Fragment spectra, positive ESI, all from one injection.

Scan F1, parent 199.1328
85.0649   19 [C5H9O+]
93.0699   10 [C7H9+]
95.0491   10 [C6H7O+]
99.0804   100 [C6H11O+]
121.1012   30 [C9H13+ loss of C2H6O3]
123.0804   43
139.1117   31 [C9H15O+ loss of C2H4O2]
145.1011   11 [C11H13+ loss of 3 H2O]
163.1117   11 [C11H15O+ loss of 2 H2O]
181.1222   14 [C11H17O2+ loss of H2O]
Assignment: Ion C11H19O3+, likely [M+H]+ of C11H18O3; structure open. (p = 0.79). Observed at 4.1 min.

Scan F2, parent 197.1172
95.0492   29 [C6H7O+]
95.0856   37 [C7H11+]
97.0285   40 [C5H5O2+]
119.0856   52 [C9H11+ loss of C2H6O3]
123.0804   30
133.1012   33 [C10H13+ loss of CH2O2 + H2O]
137.0961   64 [C9H13O+ loss of C2H4O2]
161.0962   87 [C11H13O+ loss of 2 H2O]
179.0706   32
179.1067   100 [C11H15O2+ loss of H2O]
Assignment: Ion C11H17O3+, likely [M+H]+ of C11H16O3; structure open. (p = 0.84). Observed at 3.9 min.
Ranked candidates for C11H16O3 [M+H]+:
- Loliolide, CC1(C)CC(O)CC2(C)OC(=O)C=C12: 0.13
- something else: 0.87

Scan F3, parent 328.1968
87.0441   4 [C4H7O2+]
89.0598   36 [C4H9O2+]
103.0390   4 [C4H7O3+]
103.0754   6 [C5H11O2+]
117.0546   100 [C5H9O3+]
133.0859   20 [C6H13O3+]
161.0809   8 [C7H13O4+]
177.1122   7 [C8H17O4+]
311.1699   15 [C13H27O8+ loss of NH3]
311.2065   5
Assignment: Ion C13H30NO8+, likely [M+NH4]+ of C13H26O8; structure open. (p = 0.99). Observed at 3.8 min.
Ranked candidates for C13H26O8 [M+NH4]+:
- O=COCCOCCOCCOCCOCCOCCO: 0.45
- COC(=O)COCCOCCOCCOCCOCCO: 0.11
- something else: 0.44

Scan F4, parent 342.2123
87.0442   35 [C4H7O2+]
89.0598   83 [C4H9O2+]
99.0441   71 [C5H7O2+]
103.0390   24 [C4H7O3+]
113.0597   67 [C6H9O2+]
117.0546   100 [C5H9O3+]
133.0860   80 [C6H13O3+]
161.0810   25 [C7H13O4+]
177.1123   9 [C8H17O4+]
307.1757   39 [C14H27O7+ loss of H2O + NH3]
Assignment: Ion C14H32NO8+, likely [M+NH4]+ of C14H28O8; structure open. (p = 0.98). Observed at 3.9 min.

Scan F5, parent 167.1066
81.0700   13 [C6H9+ loss of C4H6O2]
85.0649   7 [C5H9O+ loss of C5H6O]
107.0855   26 [C8H11+ loss of C2H4O2]
109.0648   100 [C7H9O+ loss of C3H6O]
121.1011   7 [C9H13+ loss of CH2O2]
125.0961   15 [C8H13O+ loss of C2H2O]
131.0855   7 [C10H11+ loss of 2 H2O]
149.0598   18
149.0961   13 [C10H13O+ loss of H2O]
167.1066   16 [C10H15O2+ (precursor)]
Assignment: Composition C10H15O2+; not identified further. (p = 1.00). Observed at 3.9 min.

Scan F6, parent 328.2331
87.0442   5 [C4H7O2+]
89.0598   100 [C4H9O2+]
103.0754   16 [C5H11O2+]
133.0860   53 [C6H13O3+]
147.1016   10 [C7H15O3+]
151.0966   3
177.1122   16 [C8H17O4+]
191.1278   6
195.1228   6 [C8H19O5+]
311.2066   21 [C14H31O7+ loss of NH3]
Assignment: Ion C14H34NO7+, likely [M+NH4]+ of C14H30O7; structure open. Class: Organooxygen compounds. (p = 1.00). Observed at 4.1 min.
Ranked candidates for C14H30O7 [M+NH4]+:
- OCCCOCCOCCOCCOCCOCCCO: 0.10
- OCCCOCCCOCCOCCOCCOCCO (in silico): 0.05
- CC(O)COC(C)COCCOCCOCCOCCO (in silico): 0.04
- something else: 0.81

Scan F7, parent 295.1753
85.0649   5 [C5H9O+]
87.0441   100 [C4H7O2+]
89.0597   59 [C4H9O2+]
103.0754   5 [C5H11O2+]
113.0597   32 [C6H9O2+]
127.0754   20 [C7H11O2+]
131.0703   6 [C6H11O3+]
133.0859   48 [C6H13O3+]
219.1227   18 [C10H19O5+ loss of C3H8O2]
277.1647   11 [C13H25O6+ loss of H2O]
Assignment: Ion C13H27O7+, likely [M+H]+ of C13H26O7; structure open. (p = 0.86). Observed at 4.0 min.

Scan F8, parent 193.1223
93.0699   20 [C7H9+]
105.0699   19 [C8H9+ loss of C4H8O2]
107.0855   14 [C8H11+ loss of C4H6O2]
133.1012   36 [C10H13+ loss of C2H4O2]
135.0804   45 [C9H11O+ loss of C3H6O]
147.1169   15 [C11H15+ loss of CH2O2]
151.0755   14 [C9H11O2+ loss of C3H6]
151.1118   25 [C10H15O+ loss of C2H2O]
175.1117   28 [C12H15O+ loss of H2O]
193.1223   100 [C12H17O2+ (precursor)]
Assignment: Composition C12H17O2+; not identified further. (p = 1.00). Observed at 4.1 min.

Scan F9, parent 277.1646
85.0649   7 [C5H9O+]
87.0442   100 [C4H7O2+]
89.0598   65 [C4H9O2+]
113.0598   22 [C6H9O2+]
120.0809   7
127.0754   67 [C7H11O2+]
133.0860   51 [C6H13O3+]
173.1172   4 [C9H17O3+]
219.1226   15 [C10H19O5+ loss of C3H6O]
259.1061   5
Assignment: Composition C13H25O6+; not identified further. (p = 0.99). Observed at 3.9 min.

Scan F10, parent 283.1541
93.0700   37 [C7H9+]
99.0441   78 [C5H7O2+]
109.0649   25 [C7H9O+]
123.0805   22
183.1019   25 [C10H15O3+]
205.1225   31 [C13H17O2+ loss of C2H6O3]
207.1015   22 [C12H15O3+ loss of C3H8O2]
247.1330   53 [C15H19O3+ loss of 2 H2O]
265.1436   100 [C15H21O4+ loss of H2O]
283.1537   35 [C15H23O5+ (precursor)]
Assignment: Composition C15H23O5+; not identified further. (p = 1.00). Observed at 4.0 min.

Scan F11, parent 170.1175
79.0544   44 [C6H7+ loss of C3H9NO2]
83.0856   57 [C6H11+ loss of C3H5NO2]
93.0699   19 [C7H9+ loss of C2H7NO2]
97.1012   100 [C7H13+ loss of C2H3NO2]
107.0855   93 [C8H11+ loss of CH5NO2]
124.1121   50 [C8H14N+ loss of CH2O2]
125.0961   93 [C8H13O+ loss of CH3NO]
135.0804   42 [C9H11O+ loss of H2O + NH3]
142.1227   33 [C8H16NO+ loss of CO]
170.1175   56 [C9H16NO2+ (precursor)]
Assignment: Composition C9H16NO2+; not identified further. (p = 1.00). Observed at 4.1 min.

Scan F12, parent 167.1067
79.0544   5 [C6H7+ loss of C4H8O2]
81.0700   11 [C6H9+ loss of C4H6O2]
85.0648   4 [C5H9O+ loss of C5H6O]
107.0856   16 [C8H11+ loss of C2H4O2]
109.0648   100 [C7H9O+ loss of C3H6O]
121.1011   4 [C9H13+ loss of CH2O2]
125.0961   13 [C8H13O+ loss of C2H2O]
131.0855   8 [C10H11+ loss of 2 H2O]
149.0961   12 [C10H13O+ loss of H2O]
167.1066   13 [C10H15O2+ (precursor)]
Assignment: Composition C10H15O2+; not identified further. (p = 1.00). Observed at 4.0 min.

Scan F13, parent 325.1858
87.0442   42 [C4H7O2+]
89.0598   100 [C4H9O2+]
99.0441   40 [C5H7O2+]
103.0391   11 [C4H7O3+]
113.0597   88 [C6H9O2+]
117.0546   19 [C5H9O3+]
127.0754   47 [C7H11O2+]
133.0860   68 [C6H13O3+]
151.0966   9 [C6H15O4+]
307.1251   11
Assignment: Ion C14H29O8+, likely [M+H]+ of C14H28O8; structure open. Class: Organooxygen compounds. (p = 0.93). Observed at 3.9 min.

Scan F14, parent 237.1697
99.0441   14 [C5H7O2+]
103.0754   100 [C5H11O2+]
109.0649   17 [C7H9O+]
117.0911   42 [C6H13O2+]
149.0962   13 [C10H13O+ loss of CH12O4]
161.0964   14
177.0909   16
219.1007   13
219.1369   11
237.1687   14 [C11H25O5+ (precursor)]
Assignment: Ion C11H25O5+, likely [M+H]+ of C11H24O5; structure open. Class: Organooxygen compounds. (p = 0.94). Observed at 4.0 min.

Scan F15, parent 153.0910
79.0545   35 [C6H7+ loss of C3H6O2]
81.0701   35 [C6H9+ loss of C3H4O2]
93.0700   59 [C7H9+ loss of C2H4O2]
95.0492   55 [C6H7O+ loss of C3H6O]
107.0856   55 [C8H11+ loss of CH2O2]
109.0649   100 [C7H9O+ loss of C2H4O]
111.0805   55 [C7H11O+ loss of C2H2O]
125.0962   39 [C8H13O+ loss of CO]
135.0805   39 [C9H11O+ loss of H2O]
153.0911   81 [C9H13O2+ (precursor)]
Assignment: Composition C9H13O2+; not identified further. (p = 1.00). Observed at 4.1 min.

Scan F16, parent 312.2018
87.0441   100 [C4H7O2+]
89.0597   58 [C4H9O2+]
103.0753   7 [C5H11O2+]
113.0597   29 [C6H9O2+]
127.0753   19 [C7H11O2+]
131.0703   8 [C6H11O3+]
133.0859   67 [C6H13O3+]
191.1277   8 [C9H19O4+]
219.1227   37 [C10H19O5+ loss of C3H11NO2]
277.1646   49 [C13H25O6+ loss of H2O + NH3]
Assignment: Ion C13H30NO7+, likely [M+NH4]+ of C13H26O7; structure open. (p = 0.97). Observed at 4.0 min.

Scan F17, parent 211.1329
93.0699   17 [C7H9+]
95.0492   17 [C6H7O+]
99.0441   100 [C5H7O2+]
109.0648   40 [C7H9O+]
133.1012   22 [C10H13+ loss of C2H6O3]
135.0804   29 [C9H11O+ loss of C3H8O2]
151.1118   16 [C10H15O+ loss of C2H4O2]
153.0910   82 [C9H13O2+ loss of C3H6O]
169.1223   16 [C10H17O2+ loss of C2H2O]
193.1223   20 [C12H17O2+ loss of H2O]
Assignment: Composition C12H19O3+; not identified further. (p = 1.00). Observed at 4.0 min.

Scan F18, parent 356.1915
87.0442   14 [C4H7O2+]
89.0598   12 [C4H9O2+]
103.0390   100 [C4H7O3+]
113.0597   9 [C6H9O2+]
131.0704   6 [C6H11O3+]
133.0860   10 [C6H13O3+]
147.0653   11 [C6H11O4+]
207.1227   6 [C9H19O5+]
235.1178   14 [C10H19O6+]
263.1492   7 [C12H23O6+ loss of C2H7NO3]
Assignment: Ion C14H30NO9+, likely [M+NH4]+ of C14H26O9; structure open. Class: Carboxylic acids and derivatives. (p = 0.98). Observed at 3.8 min.

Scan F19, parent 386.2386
87.0442   10 [C4H7O2+]
89.0598   19 [C4H9O2+]
103.0390   100 [C4H7O3+]
113.0597   7 [C6H9O2+]
133.0860   13 [C6H13O3+]
147.0652   14 [C6H11O4+]
177.1123   5 [C8H17O4+]
191.0914   3
235.1176   4
351.2012   3
Assignment: Ion C16H36NO9+, likely [M+NH4]+ of C16H32O9; structure open. Class: Carboxylic acids and derivatives. (p = 0.95). Observed at 4.0 min.
Ranked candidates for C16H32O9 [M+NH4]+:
- CCOC(=O)COCCOCCOCCOCCOCCOCCO: 0.47
- COC(=O)CCOCCOCCOCCOCCOCCOCCO: 0.04
- OCCOCCOCCOC=COCCOCCOCCOCCO (in silico): 0.03
- something else: 0.46

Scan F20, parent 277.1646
85.0649   6 [C5H9O+]
87.0442   100 [C4H7O2+]
89.0598   70 [C4H9O2+]
113.0598   55 [C6H9O2+]
127.0754   60 [C7H11O2+]
131.0703   4 [C6H11O3+]
133.0860   54 [C6H13O3+]
173.1174   5 [C9H17O3+]
219.1228   17 [C10H19O5+ loss of C3H6O]
277.1636   12 [C13H25O6+ (precursor)]
Assignment: Composition C13H25O6+; not identified further. (p = 0.99). Observed at 4.0 min.

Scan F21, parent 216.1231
95.0491   14 [C6H7O+]
97.0648   3
99.0440   8 [C5H7O2+]
111.0804   4 [C7H11O+]
135.0804   10 [C9H11O+ loss of CH7NO3]
139.0753   9 [C8H11O2+ loss of C2H7NO2]
153.0910   6 [C9H13O2+ loss of CH5NO2]
163.0753   15 [C10H11O2+ loss of 2 H2O + NH3]
181.0859   100 [C10H13O3+ loss of H2O + NH3]
199.0964   23 [C10H15O4+ loss of NH3]
Assignment: Composition C10H18NO4+; not identified further. (p = 1.00). Observed at 3.9 min.

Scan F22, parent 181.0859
93.0699   20 [C7H9+ loss of C3H4O3]
95.0492   31 [C6H7O+ loss of C4H6O2]
99.0441   36
107.0856   12 [C8H11+ loss of C2H2O3]
111.0805   14 [C7H11O+ loss of C3H2O2]
121.0648   16 [C8H9O+ loss of C2H4O2]
135.0805   55 [C9H11O+ loss of CH2O2]
153.0911   17 [C9H13O2+ loss of CO]
163.0754   47 [C10H11O2+ loss of H2O]
181.0858   100 [C10H13O3+ (precursor)]
Assignment: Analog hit: 3,4-dihydroxyphenylglycol | OCC(O)c1ccc(O)c(O)c1 | [M+H-H2O]+ | delta +28.0313 | +C2H4. (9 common, 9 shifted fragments) Ion formula C10H13O3+. The formula is firmer than the structure. Possibly an in-source product of F21. Observed at 3.9 min.

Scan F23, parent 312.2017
87.0442   100 [C4H7O2+]
89.0597   61 [C4H9O2+]
103.0753   19 [C5H11O2+]
113.0597   41 [C6H9O2+]
131.0703   17 [C6H11O3+]
133.0859   58 [C6H13O3+]
175.0966   10
191.1277   14 [C9H19O4+]
219.1228   11 [C10H19O5+ loss of C3H11NO2]
277.1648   49 [C13H25O6+ loss of H2O + NH3]
Assignment: Ion C13H30NO7+, likely [M+NH4]+ of C13H26O7; structure open. (p = 0.96). Observed at 4.1 min.

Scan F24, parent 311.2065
87.0441   7 [C4H7O2+]
89.0598   100 [C4H9O2+]
99.0441   6 [C5H7O2+]
103.0754   12 [C5H11O2+]
107.0703   3
109.0649   3
133.0860   42 [C6H13O3+]
147.1017   4 [C7H15O3+]
177.1124   8 [C8H17O4+]
195.1227   4
Assignment: Ion C14H31O7+, likely [M+H]+ of C14H30O7; structure open. Class: Organooxygen compounds. (p = 0.94). Observed at 4.1 min.

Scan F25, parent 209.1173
95.0492   18 [C6H7O+]
99.0441   35 [C5H7O2+]
107.0855   25 [C8H11+]
109.0648   72 [C7H9O+]
131.0856   21 [C10H11+ loss of C2H6O3]
149.0962   79 [C10H13O+ loss of C2H4O2]
151.0754   100 [C9H11O2+ loss of C3H6O]
167.1068   22 [C10H15O2+ loss of C2H2O]
191.1061   51 [C12H15O2+ loss of H2O]
209.1166   23 [C12H17O3+ (precursor)]
Assignment: Composition C12H17O3+; not identified further. (p = 1.00). Observed at 4.1 min.

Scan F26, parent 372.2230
87.0442   8 [C4H7O2+]
89.0598   21 [C4H9O2+]
103.0390   100 [C4H7O3+]
131.0703   3
133.0859   16 [C6H13O3+]
147.0652   14 [C6H11O4+]
177.1122   4
191.0915   3
235.1176   4
355.1964   7 [C15H31O9+ loss of NH3]
Assignment: Ion C15H34NO9+, likely [M+NH4]+ of C15H30O9; structure open. Class: Carboxylic acids and derivatives. (p = 0.87). Observed at 3.8 min.
Ranked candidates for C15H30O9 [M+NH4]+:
- O=C(O)CCOCCOCCOCCOCCOCCOCCO: 0.14
- COC(=O)COCCOCCOCCOCCOCCOCCO: 0.08
- O=COCCOCCOCCOCCOCCOCCOCCO (in silico): 0.05
- something else: 0.73

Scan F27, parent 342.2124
87.0442   12 [C4H7O2+]
89.0598   16 [C4H9O2+]
99.0442   46 [C5H7O2+]
103.0391   20 [C4H7O3+]
113.0598   8 [C6H9O2+]
117.0547   100 [C5H9O3+]
127.0755   14 [C7H11O2+]
133.0860   11 [C6H13O3+]
161.0810   17 [C7H13O4+]
307.1773   9
Assignment: Ion C14H32NO8+, likely [M+NH4]+ of C14H28O8; structure open. (p = 0.94). Observed at 4.0 min.
Ranked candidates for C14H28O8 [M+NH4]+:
- COC(=O)CCOCCOCCOCCOCCOCCO: 0.11
- formylmethyl hexaethylene glycol, O=CCOCCOCCOCCOCCOCCOCCO: 0.05
- something else: 0.84

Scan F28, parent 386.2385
87.0442   20 [C4H7O2+]
89.0598   62 [C4H9O2+]
103.0390   100 [C4H7O3+]
113.0597   25 [C6H9O2+]
117.0546   6 [C5H9O3+]
133.0859   37 [C6H13O3+]
147.0652   13 [C6H11O4+]
177.1122   18 [C8H17O4+]
235.1176   5
351.2017   14 [C16H31O8+ loss of H2O + NH3]
Assignment: Ion C16H36NO9+, likely [M+NH4]+ of C16H32O9; structure open. Class: Carboxylic acids and derivatives. (p = 0.95). Observed at 4.1 min.
Ranked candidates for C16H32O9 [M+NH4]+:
- CCOC(=O)COCCOCCOCCOCCOCCOCCO: 0.47
- COC(=O)CCOCCOCCOCCOCCOCCOCCO: 0.04
- OCCOCCOCCOC=COCCOCCOCCOCCO (in silico): 0.03
- something else: 0.46

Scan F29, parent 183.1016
93.0699   20 [C7H9+ loss of C3H6O3]
95.0855   47 [C7H11+ loss of C3H4O3]
97.0648   18 [C6H9O+ loss of C4H6O2]
99.0441   67 [C5H7O2+ loss of C5H8O]
123.0804   59
125.0597   34 [C7H9O2+ loss of C3H6O]
137.0961   100 [C9H13O+ loss of CH2O2]
147.0805   28 [C10H11O+ loss of 2 H2O]
165.0910   70 [C10H13O2+ loss of H2O]
183.1024   38 [C10H15O3+ (precursor)]
Assignment: Composition C10H15O3+; not identified further. (p = 1.00). Observed at 4.0 min.

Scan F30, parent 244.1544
95.0492   64 [C6H7O+]
109.0649   32 [C7H9O+]
111.0805   22 [C7H11O+]
127.0754   34 [C7H11O2+]
149.0962   42 [C10H13O+ loss of C2H9NO3]
151.0755   90 [C9H11O2+ loss of C3H11NO2]
167.1068   27 [C10H15O2+ loss of C2H7NO2]
169.0860   28 [C9H13O3+ loss of C3H9NO]
191.1067   67 [C12H15O2+ loss of 2 H2O + NH3]
209.1173   100 [C12H17O3+ loss of H2O + NH3]
Assignment: Ion C12H22NO4+, likely [M+NH4]+ of C12H18O4; structure open. (p = 0.99). Observed at 3.9 min.

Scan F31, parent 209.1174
99.0441   50 [C5H7O2+]
107.0856   44 [C8H11+]
109.0649   100 [C7H9O+]
131.0855   33 [C10H11+ loss of C2H6O3]
147.0805   31 [C10H11O+ loss of C2H6O2]
149.0962   90 [C10H13O+ loss of C2H4O2]
151.0754   94 [C9H11O2+ loss of C3H6O]
167.1067   35 [C10H15O2+ loss of C2H2O]
191.1065   55 [C12H15O2+ loss of H2O]
209.1142   39
Assignment: Composition C12H17O3+; not identified further. (p = 1.00). Observed at 4.0 min.

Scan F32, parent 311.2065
83.0494   7 [C5H7O+]
87.0442   8 [C4H7O2+]
89.0598   100 [C4H9O2+]
99.0441   5 [C5H7O2+]
101.0598   10 [C5H9O2+]
103.0755   7 [C5H11O2+]
133.0860   37 [C6H13O3+]
177.1124   12 [C8H17O4+]
195.1230   9 [C8H19O5+]
294.1348   6
Assignment: Ion C14H31O7+, likely [M+H]+ of C14H30O7; structure open. Class: Organooxygen compounds. (p = 0.93). Observed at 4.0 min.

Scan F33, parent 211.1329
93.0700   22 [C7H9+]
95.0492   27 [C6H7O+]
99.0441   100 [C5H7O2+]
109.0649   37 [C7H9O+]
133.1013   31 [C10H13+ loss of C2H6O3]
135.0805   29 [C9H11O+ loss of C3H8O2]
151.1118   23 [C10H15O+ loss of C2H4O2]
153.0911   53 [C9H13O2+ loss of C3H6O]
175.1118   32 [C12H15O+ loss of 2 H2O]
193.1224   30 [C12H17O2+ loss of H2O]
Assignment: Composition C12H19O3+; not identified further. (p = 1.00). Observed at 3.9 min.

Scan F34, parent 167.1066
81.0701   25 [C6H9+ loss of C4H6O2]
85.0649   29 [C5H9O+ loss of C5H6O]
107.0855   60 [C8H11+ loss of C2H4O2]
109.0648   100 [C7H9O+ loss of C3H6O]
121.1012   24 [C9H13+ loss of CH2O2]
123.0804   27
125.0961   28 [C8H13O+ loss of C2H2O]
131.0855   26 [C10H11+ loss of 2 H2O]
149.0962   28 [C10H13O+ loss of H2O]
167.1067   35 [C10H15O2+ (precursor)]
Assignment: Composition C10H15O2+; not identified further. (p = 1.00). Observed at 4.1 min.

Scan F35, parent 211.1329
93.0700   51 [C7H9+]
95.0492   32 [C6H7O+]
99.0441   100 [C5H7O2+]
109.0649   44 [C7H9O+]
133.1012   83 [C10H13+ loss of C2H6O3]
135.0805   58 [C9H11O+ loss of C3H8O2]
151.1118   30 [C10H15O+ loss of C2H4O2]
153.0911   76 [C9H13O2+ loss of C3H6O]
175.1119   46 [C12H15O+ loss of 2 H2O]
193.1223   44 [C12H17O2+ loss of H2O]
Assignment: Ion C12H19O3+, likely [M+H]+ of C12H18O3; structure open. (p = 0.91). Observed at 3.8 min.

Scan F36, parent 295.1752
87.0442   100 [C4H7O2+]
89.0598   57 [C4H9O2+]
103.0753   12 [C5H11O2+]
113.0597   51 [C6H9O2+]
131.0703   13 [C6H11O3+]
133.0859   39 [C6H13O3+]
175.0968   6 [C8H15O4+]
191.1277   5 [C9H19O4+]
219.1224   6 [C10H19O5+ loss of C3H8O2]
277.1647   10 [C13H25O6+ loss of H2O]
Assignment: Composition C13H27O7+; not identified further. (p = 1.00). Observed at 4.1 min.

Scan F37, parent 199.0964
93.0699   17 [C7H9+]
95.0491   76 [C6H7O+]
97.0648   26 [C6H9O+]
99.0441   30 [C5H7O2+]
111.0805   20 [C7H11O+ loss of C3H4O3]
135.0804   43 [C9H11O+ loss of CH2O2 + H2O]
139.0753   20 [C8H11O2+ loss of C2H4O2]
153.0910   21 [C9H13O2+ loss of CH2O2]
163.0754   44 [C10H11O2+ loss of 2 H2O]
181.0859   100 [C10H13O3+ loss of H2O]
Assignment: Composition C10H15O4+; not identified further. (p = 1.00). Observed at 3.9 min.

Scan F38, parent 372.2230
87.0441   8 [C4H7O2+]
89.0597   20 [C4H9O2+]
103.0389   100 [C4H7O3+]
119.0703   3
131.0702   3
133.0859   16 [C6H13O3+]
147.0652   15 [C6H11O4+]
207.1227   3
235.1176   5
355.1963   7 [C15H31O9+ loss of NH3]
Assignment: Ion C15H34NO9+, likely [M+NH4]+ of C15H30O9; structure open. Class: Carboxylic acids and derivatives. (p = 0.87). Observed at 3.9 min.
Ranked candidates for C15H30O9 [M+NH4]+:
- O=C(O)CCOCCOCCOCCOCCOCCOCCO: 0.14
- COC(=O)COCCOCCOCCOCCOCCOCCO: 0.08
- O=COCCOCCOCCOCCOCCOCCOCCO (in silico): 0.05
- something else: 0.73

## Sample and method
Source given for the study: environmental samples
Instrument: Q Exactive
Study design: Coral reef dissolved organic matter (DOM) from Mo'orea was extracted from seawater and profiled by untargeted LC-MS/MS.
Method: Q Exactive LC-MS/MS, PPL extract
Setting: coral reef, Mo'orea
Material: seawater DOM (PPL extract)
Dataset: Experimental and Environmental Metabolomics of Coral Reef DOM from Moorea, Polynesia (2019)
